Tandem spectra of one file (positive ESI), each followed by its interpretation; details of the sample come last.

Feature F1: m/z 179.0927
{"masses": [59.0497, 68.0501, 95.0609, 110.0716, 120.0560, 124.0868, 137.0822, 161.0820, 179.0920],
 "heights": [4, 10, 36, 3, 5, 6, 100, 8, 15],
 "ann": ["", "C4H6N+", "C5H7N2+", "", "C6H6N3+", "C6H10N3+", "C6H9N4+", "C8H9N4+", "C8H11N4O+ (precursor)"]}
Annotation?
Ion formula C8H11N4O+; adduct and structure open. Estimated probability 1.00. Elutes at 934 s.

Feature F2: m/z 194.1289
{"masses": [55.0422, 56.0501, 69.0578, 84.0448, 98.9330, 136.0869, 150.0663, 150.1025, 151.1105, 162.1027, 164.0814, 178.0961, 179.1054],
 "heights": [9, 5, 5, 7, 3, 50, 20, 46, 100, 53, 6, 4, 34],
 "ann": ["", "C3H6N+", "", "C4H6NO+", "", "C7H10N3+", "C7H8N3O+", "C8H12N3+", "C8H13N3+•", "C9H12N3+", "C8H10N3O+", "", "C9H13N3O+•"]}
Which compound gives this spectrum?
Ion formula C10H16N3O+; adduct and structure open. Estimated probability 0.99. Elutes at 934 s.

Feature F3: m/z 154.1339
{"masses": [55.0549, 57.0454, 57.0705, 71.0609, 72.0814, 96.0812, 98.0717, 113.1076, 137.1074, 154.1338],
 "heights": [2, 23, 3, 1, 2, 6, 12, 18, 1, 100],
 "ann": ["C4H7+", "C2H5N2+", "C4H9+", "", "C4H10N+", "C6H10N+", "C4H8N3+", "C6H13N2+", "", "C8H16N3+ (precursor)"]}
Annotation?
Ion formula C8H16N3+; adduct and structure open. Estimated probability 1.00. Elutes at 934 s.

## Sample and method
MS platform: Q Exactive HF
Study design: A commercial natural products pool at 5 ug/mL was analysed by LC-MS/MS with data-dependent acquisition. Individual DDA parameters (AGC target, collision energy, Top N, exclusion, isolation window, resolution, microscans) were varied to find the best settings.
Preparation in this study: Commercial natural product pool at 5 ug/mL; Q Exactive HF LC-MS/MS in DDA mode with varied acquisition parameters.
Material: commercial natural products pool
Dose: 5 ug/mL
Method: DDA, isotope exclusion off
Dataset: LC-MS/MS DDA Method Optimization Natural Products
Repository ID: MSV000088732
